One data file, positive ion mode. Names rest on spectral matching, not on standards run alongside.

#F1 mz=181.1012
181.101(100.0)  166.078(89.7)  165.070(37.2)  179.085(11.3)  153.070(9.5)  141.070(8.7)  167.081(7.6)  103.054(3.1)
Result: Ion formula C14H13+; adduct and structure open. RT 2.0 min.
Peak assignments: 141.070 = C11H9+ | 153.070 = C12H9+ | 165.070 = C13H9+ | 166.078 = C13H10+• | 181.101 = C14H13+ (precursor)

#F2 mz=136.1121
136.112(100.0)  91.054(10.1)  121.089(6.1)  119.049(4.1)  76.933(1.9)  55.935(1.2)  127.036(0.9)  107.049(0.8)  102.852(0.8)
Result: Ion formula C9H14N+; adduct and structure open. RT 2.1 min.
Peak assignments: 91.054 = C7H7+ | 121.089 = C8H11N+• | 136.112 = C9H14N+ (precursor)

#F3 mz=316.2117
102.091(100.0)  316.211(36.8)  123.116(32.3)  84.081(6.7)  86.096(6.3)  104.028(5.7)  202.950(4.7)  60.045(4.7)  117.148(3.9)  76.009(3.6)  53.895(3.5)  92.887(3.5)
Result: C16H30NO5+; most likely C16H29NO5 as [M+H]+. No structure assigned. Likely class: Fatty Acyls. RT 2.1 min.
Peak assignments: 60.045 = C2H6NO+ | 84.081 = C5H10N+ | 86.096 = C5H12N+ | 102.091 = C5H12NO+ | 123.116 = C9H15+ | 316.211 = C16H30NO5+ (precursor)
Chance of each structure for C16H29NO5 [M+H]+: COC(=O)CCC(=O)OCCN1C(C)(C)CC(O)CC1(C)C, p=0.10 | CC1(C)CC(OC(=O)CCCC(=O)O)CC(C)(C)N1CCO (in silico), p=0.04 | COC(=O)CCC(=O)OC1CC(C)(C)N(CCO)C(C)(C)C1 (in silico), p=0.04 | none of these, p=0.82

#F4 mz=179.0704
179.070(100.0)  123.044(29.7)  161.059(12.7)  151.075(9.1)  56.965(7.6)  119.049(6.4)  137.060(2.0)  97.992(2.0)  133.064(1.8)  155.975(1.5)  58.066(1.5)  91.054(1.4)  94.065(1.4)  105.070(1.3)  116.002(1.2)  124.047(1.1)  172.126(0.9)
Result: C10H11O3+; most likely C10H10O3 as [M+H]+. No structure assigned. RT 2.2 min.
Peak assignments: 91.054 = C7H7+ | 105.070 = C8H9+ | 119.049 = C8H7O+ | 123.044 = C7H7O2+ | 133.064 = C9H9O+ | 137.060 = C8H9O2+ | 151.075 = C9H11O2+ | 161.059 = C10H9O2+ | 179.070 = C10H11O3+ (precursor)
Chance of each structure for C10H10O3 [M+H]+: 5,6-dihydroxy-2-methyl-2,3-dihydroinden-1-one, CC1Cc2cc(O)c(O)cc2C1=O, p=0.18 | 3-(3,4-dihydroxyphenyl)-2-methylprop-2-enal, CC(C=O)=Cc1ccc(O)c(O)c1, p=0.04 | 6,7-dihydroxy-3,4-dihydro-2H-naphthalen-1-one, O=C1CCCc2cc(O)c(O)cc21, p=0.03 | none of these, p=0.75

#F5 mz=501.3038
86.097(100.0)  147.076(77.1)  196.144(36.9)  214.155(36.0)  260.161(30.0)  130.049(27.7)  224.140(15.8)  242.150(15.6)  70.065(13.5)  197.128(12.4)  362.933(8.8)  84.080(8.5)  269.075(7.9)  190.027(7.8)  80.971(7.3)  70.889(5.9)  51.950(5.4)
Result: C22H41N6O7+; most likely C22H40N6O7 as [M+H]+. No structure assigned. Likely class: Polypeptides. RT 2.3 min.
Peak assignments: 70.065 = C4H8N+ | 84.080 = C5H10N+ | 86.097 = C5H12N+ | 130.049 = C5H8NO3+ | 147.076 = C5H11N2O3+ | 196.144 = C10H18N3O+ | 197.128 = C10H17N2O2+ | 214.155 = C10H20N3O2+ | 224.140 = C11H18N3O2+ | 242.150 = C11H20N3O3+ | 260.161 = C11H22N3O4+
Chance of each structure for C22H40N6O7 [M+H]+: CC(C)CC(NC(=O)C(N)CCC(N)=O)C(=O)NC(CC(C)C)C(=O)NC(CCC(N)=O)C(=O)O (in silico), p=0.11 | CCC(C)C(NC(=O)C(N)CCC(N)=O)C(=O)NC(CC(C)C)C(=O)NC(CCC(N)=O)C(=O)O (in silico), p=0.04 | none of these, p=0.85

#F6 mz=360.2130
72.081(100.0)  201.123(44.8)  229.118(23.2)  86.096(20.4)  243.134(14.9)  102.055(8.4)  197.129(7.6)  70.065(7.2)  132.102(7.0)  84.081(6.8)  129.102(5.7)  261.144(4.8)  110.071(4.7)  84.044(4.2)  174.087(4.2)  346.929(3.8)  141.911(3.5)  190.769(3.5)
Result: C16H30N3O6+; most likely C16H29N3O6 as [M+H]+. No structure assigned. RT 2.4 min.
Peak assignments: 70.065 = C4H8N+ | 72.081 = C4H10N+ | 84.044 = C4H6NO+ | 84.081 = C5H10N+ | 86.096 = C5H12N+ | 102.055 = C4H8NO2+ | 110.071 = C5H8N3+ | 129.102 = C6H13N2O+ | 132.102 = C6H14NO2+ | 174.087 = C6H12N3O3+ | 197.129 = C10H17N2O2+ | 201.123 = C9H17N2O3+ | 229.118 = C10H17N2O4+ | 243.134 = C11H19N2O4+ | 261.144 = C11H21N2O5+

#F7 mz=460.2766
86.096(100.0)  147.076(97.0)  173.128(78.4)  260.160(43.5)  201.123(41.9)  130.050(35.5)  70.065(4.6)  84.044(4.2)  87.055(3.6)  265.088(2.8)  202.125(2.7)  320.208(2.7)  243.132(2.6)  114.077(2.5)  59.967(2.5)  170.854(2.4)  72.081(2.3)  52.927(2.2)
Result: C20H38N5O7+; most likely C20H37N5O7 as [M+H]+. No structure assigned. RT 2.4 min.
Peak assignments: 70.065 = C4H8N+ | 84.044 = C4H6NO+ | 86.096 = C5H12N+ | 130.050 = C5H8NO3+ | 147.076 = C5H11N2O3+ | 173.128 = C8H17N2O2+ | 201.123 = C9H17N2O3+ | 260.160 = C11H22N3O4+

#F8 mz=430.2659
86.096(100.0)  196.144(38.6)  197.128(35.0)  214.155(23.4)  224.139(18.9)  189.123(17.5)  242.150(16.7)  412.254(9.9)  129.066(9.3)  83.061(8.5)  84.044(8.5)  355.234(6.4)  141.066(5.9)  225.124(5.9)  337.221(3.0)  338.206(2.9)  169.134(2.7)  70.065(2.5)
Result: C19H36N5O6+; most likely C19H35N5O6 as [M+H]+. No structure assigned. Likely class: Polypeptides. RT 2.4 min.
Peak assignments: 83.061 = C4H7N2+ | 84.044 = C4H6NO+ | 86.096 = C5H12N+ | 129.066 = C5H9N2O2+ | 141.066 = C6H9N2O2+ | 189.123 = C8H17N2O3+ | 196.144 = C10H18N3O+ | 197.128 = C10H17N2O2+ | 214.155 = C10H20N3O2+ | 224.139 = C11H18N3O2+ | 225.124 = C11H17N2O3+ | 242.150 = C11H20N3O3+ | 355.234 = C17H31N4O4+ | 412.254 = C19H34N5O5+
Chance of each structure for C19H35N5O6 [M+H]+: CC(C)CC(NC(=O)C(N)CCC(N)=O)C(=O)NC(CC(C)C)C(=O)NCC(=O)O, p=0.17 | none of these, p=0.83

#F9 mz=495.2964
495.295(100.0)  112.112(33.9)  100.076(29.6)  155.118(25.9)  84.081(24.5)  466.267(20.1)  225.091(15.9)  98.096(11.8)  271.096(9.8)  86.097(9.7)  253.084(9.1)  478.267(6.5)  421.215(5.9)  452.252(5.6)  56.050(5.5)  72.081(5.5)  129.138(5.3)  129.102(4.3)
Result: C28H39N4O4+; most likely C28H38N4O4 as [M+H]+. No structure assigned. Likely class: Macrolactams. RT 2.5 min.
Peak assignments: 56.050 = C3H6N+ | 72.081 = C4H10N+ | 84.081 = C5H10N+ | 86.097 = C5H12N+ | 98.096 = C6H12N+ | 100.076 = C5H10NO+ | 112.112 = C7H14N+ | 129.102 = C6H13N2O+ | 129.138 = C7H17N2+ | 155.118 = C8H15N2O+ | 225.091 = C15H13O2+ | 253.084 = C14H11N3O2+• | 271.096 = C16H15O4+ | 495.295 = C28H39N4O4+ (precursor)
Chance of each structure for C28H38N4O4 [M+H]+: O=C1CC2NCCCNCCCCN(CCCN1)C(=O)CCc1ccc(O)c(c1)Oc1ccc2cc1 (in silico), p=0.17 | O=C1CC2NCCCNCCCCN(CCCN1)C(=O)C(Cc1ccc(O)cc1)c1cc2ccc1O (in silico), p=0.03 | none of these, p=0.80

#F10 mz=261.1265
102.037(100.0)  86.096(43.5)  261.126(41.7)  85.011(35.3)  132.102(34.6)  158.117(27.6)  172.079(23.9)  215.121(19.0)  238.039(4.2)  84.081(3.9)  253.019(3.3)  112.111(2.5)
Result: C11H21N2O3S+; most likely C11H20N2O3S as [M+H]+. No structure assigned. Likely class: Carboxylic acids and derivatives. RT 2.5 min.
Peak assignments: 85.011 = C4H5S+ | 86.096 = C5H12N+ | 102.037 = C4H8NS+ | 132.102 = C6H14NO2+ | 158.117 = C8H16NO2+ | 172.079 = C8H14NOS+ | 215.121 = C10H19N2OS+ | 261.126 = C11H21N2O3S+ (precursor)

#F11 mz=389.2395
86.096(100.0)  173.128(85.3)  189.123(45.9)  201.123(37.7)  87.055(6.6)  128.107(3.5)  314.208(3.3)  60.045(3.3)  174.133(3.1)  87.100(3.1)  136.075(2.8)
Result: C17H33N4O6+; most likely C17H32N4O6 as [M+H]+. No structure assigned. RT 2.6 min.
Peak assignments: 86.096 = C5H12N+ | 87.055 = C3H7N2O+ | 173.128 = C8H17N2O2+ | 189.123 = C8H17N2O3+ | 201.123 = C9H17N2O3+
Chance of each structure for C17H32N4O6 [M+H]+: CC(C)CC(NC(=O)C(N)CO)C(=O)NC(CC(C)C)C(=O)NCC(=O)O (in silico), p=0.12 | CCC(C)C(NC(=O)C(N)CO)C(=O)NC(CC(C)C)C(=O)NCC(=O)O (in silico), p=0.03 | none of these, p=0.85

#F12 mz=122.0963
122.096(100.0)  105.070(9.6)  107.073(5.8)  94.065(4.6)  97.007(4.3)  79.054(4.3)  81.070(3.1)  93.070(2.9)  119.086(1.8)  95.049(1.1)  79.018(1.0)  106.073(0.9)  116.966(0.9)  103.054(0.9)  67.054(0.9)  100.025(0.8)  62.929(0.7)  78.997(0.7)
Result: Ion formula C8H12N+; adduct and structure open. RT 2.6 min.
Peak assignments: 67.054 = C5H7+ | 79.054 = C6H7+ | 81.070 = C6H9+ | 93.070 = C7H9+ | 94.065 = C6H8N+ | 105.070 = C8H9+ | 107.073 = C7H9N+• | 122.096 = C8H12N+ (precursor)

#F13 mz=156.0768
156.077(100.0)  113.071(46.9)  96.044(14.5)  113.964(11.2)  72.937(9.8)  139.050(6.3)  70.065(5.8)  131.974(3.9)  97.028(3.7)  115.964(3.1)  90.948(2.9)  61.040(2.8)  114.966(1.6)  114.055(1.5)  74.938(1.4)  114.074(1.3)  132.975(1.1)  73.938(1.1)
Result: C6H10N3O2+; most likely C6H9N3O2 as [M+H]+. No structure assigned. Likely class: Diazines. RT 2.6 min.
Peak assignments: 70.065 = C4H8N+ | 96.044 = C5H6NO+ | 97.028 = C5H5O2+ | 113.071 = C5H9N2O+ | 139.050 = C6H7N2O2+ | 156.077 = C6H10N3O2+ (precursor)
Chance of each structure for C6H9N3O2 [M+H]+: 6-amino-5-ethyl-1H-pyrimidine-2,4-dione, CCc1c(N)[nH]c(=O)[nH]c1=O, p=0.30 | none of these, p=0.70

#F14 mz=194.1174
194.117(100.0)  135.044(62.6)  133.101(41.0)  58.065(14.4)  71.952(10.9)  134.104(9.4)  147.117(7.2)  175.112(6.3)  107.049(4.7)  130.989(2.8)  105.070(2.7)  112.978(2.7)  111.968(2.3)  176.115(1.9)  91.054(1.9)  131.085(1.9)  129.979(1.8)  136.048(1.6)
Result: Ion formula C11H16NO2+; adduct and structure open. RT 2.6 min.
Peak assignments: 58.065 = C3H8N+ | 105.070 = C8H9+ | 107.049 = C7H7O+ | 133.101 = C10H13+ | 135.044 = C8H7O2+ | 194.117 = C11H16NO2+ (precursor)

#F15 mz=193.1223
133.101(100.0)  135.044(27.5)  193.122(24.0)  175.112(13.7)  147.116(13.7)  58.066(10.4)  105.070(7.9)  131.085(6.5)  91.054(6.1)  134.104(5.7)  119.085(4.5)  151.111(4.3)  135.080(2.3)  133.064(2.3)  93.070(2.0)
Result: Ion formula C12H17O2+; adduct and structure open. RT 2.6 min.
Peak assignments: 91.054 = C7H7+ | 105.070 = C8H9+ | 119.085 = C9H11+ | 131.085 = C10H11+ | 133.101 = C10H13+ | 135.044 = C8H7O2+ | 147.116 = C11H15+ | 151.111 = C10H15O+ | 175.112 = C12H15O+ | 193.122 = C12H17O2+ (precursor)

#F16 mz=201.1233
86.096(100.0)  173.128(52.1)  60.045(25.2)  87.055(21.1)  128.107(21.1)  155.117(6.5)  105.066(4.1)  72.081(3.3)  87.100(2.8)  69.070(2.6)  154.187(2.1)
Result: C9H17N2O3+; most likely C9H16N2O3 as [M+H]+. No structure assigned. Likely class: Carboxylic acids and derivatives. RT 2.6 min.
Peak assignments: 60.045 = C2H6NO+ | 86.096 = C5H12N+ | 87.055 = C3H7N2O+ | 105.066 = C3H9N2O2+ | 128.107 = C7H14NO+ | 155.117 = C8H15N2O+ | 173.128 = C8H17N2O2+
Chance of each structure for C9H16N2O3 [M+H]+: Cyclo-(Ile-Ser), CCC(C)C1NC(=O)C(CO)NC1=O, p=0.22 | CC(C)CC1N=C(O)C(CO)N=C1O, p=0.19 | none of these, p=0.59

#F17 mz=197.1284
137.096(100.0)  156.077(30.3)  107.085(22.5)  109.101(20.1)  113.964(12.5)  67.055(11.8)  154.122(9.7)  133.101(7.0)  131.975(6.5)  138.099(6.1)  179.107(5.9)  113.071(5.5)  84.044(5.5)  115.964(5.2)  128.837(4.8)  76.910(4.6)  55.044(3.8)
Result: Ion formula C10H17N2O2+; adduct and structure open. RT 2.6 min.
Peak assignments: 67.055 = C5H7+ | 84.044 = C4H6NO+ | 107.085 = C8H11+ | 109.101 = C8H13+ | 113.071 = C5H9N2O+ | 137.096 = C9H13O+ | 154.122 = C9H16NO+

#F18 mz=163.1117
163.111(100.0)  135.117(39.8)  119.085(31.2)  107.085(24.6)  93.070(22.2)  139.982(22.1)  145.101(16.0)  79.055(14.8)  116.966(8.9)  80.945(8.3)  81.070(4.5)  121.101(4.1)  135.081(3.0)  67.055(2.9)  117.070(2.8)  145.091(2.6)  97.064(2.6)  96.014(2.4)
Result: Ion formula C11H15O+; adduct and structure open. RT 2.7 min.
Peak assignments: 67.055 = C5H7+ | 79.055 = C6H7+ | 81.070 = C6H9+ | 93.070 = C7H9+ | 97.064 = C6H9O+ | 107.085 = C8H11+ | 117.070 = C9H9+ | 119.085 = C9H11+ | 121.101 = C9H13+ | 135.081 = C9H11O+ | 135.117 = C10H15+ | 145.101 = C11H13+ | 163.111 = C11H15O+ (precursor)

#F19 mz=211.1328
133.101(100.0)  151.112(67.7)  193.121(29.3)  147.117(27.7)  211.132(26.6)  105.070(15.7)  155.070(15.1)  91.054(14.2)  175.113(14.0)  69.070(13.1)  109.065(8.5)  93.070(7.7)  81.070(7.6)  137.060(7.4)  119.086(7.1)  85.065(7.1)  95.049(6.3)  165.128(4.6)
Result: [M+H]+, C12H18O3, CCC=CCC1C(=O)CCC1CC(=O)O, Jasmonic acid [level 2] No standard was run, so an isomer is possible. RT 2.7 min.
Peak assignments: 69.070 = C5H9+ (piece *CC=CCC) | 81.070 = C6H9+ | 85.065 = C5H9O+ | 91.054 = C7H7+ | 93.070 = C7H9+ | 95.049 = C6H7O+ | 105.070 = C8H9+ | 109.065 = C7H9O+ | 119.086 = C9H11+ | 133.101 = C10H13+ | 137.060 = C8H9O2+ | 147.117 = C11H15+ | 151.112 = C10H15O+ (piece *C1CCC(=O)C1CC=CCC) | 155.070 = C8H11O3+ (piece *CC1C(=O)CCC1CC(=O)O) | 165.128 = C11H17O+ | 175.113 = C12H15O+ | 193.121 = C12H17O2+ | 211.132 = C12H19O3+ (precursor)

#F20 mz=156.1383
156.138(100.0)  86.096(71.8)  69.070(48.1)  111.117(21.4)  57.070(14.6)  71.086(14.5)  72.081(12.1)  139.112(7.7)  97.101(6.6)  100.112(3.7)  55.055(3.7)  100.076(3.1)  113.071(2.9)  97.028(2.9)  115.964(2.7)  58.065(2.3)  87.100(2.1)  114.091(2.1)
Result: Ion formula C9H18NO+; adduct and structure open. RT 2.7 min.
Peak assignments: 55.055 = C4H7+ | 57.070 = C4H9+ | 69.070 = C5H9+ | 71.086 = C5H11+ | 72.081 = C4H10N+ | 86.096 = C5H12N+ | 97.101 = C7H13+ | 100.076 = C5H10NO+ | 100.112 = C6H14N+ | 111.117 = C8H15+ | 139.112 = C9H15O+ | 156.138 = C9H18NO+ (precursor)

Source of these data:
Source: Rattus
Mass spectrometer: Q Exactive
Preparation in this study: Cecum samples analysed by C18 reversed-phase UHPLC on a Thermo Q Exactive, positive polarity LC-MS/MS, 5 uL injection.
Material: cecum
Method: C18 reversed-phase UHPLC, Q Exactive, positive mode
Title: SEED - Rat Cecum
Keywords: SEED, CMI, rat, cecum
Repository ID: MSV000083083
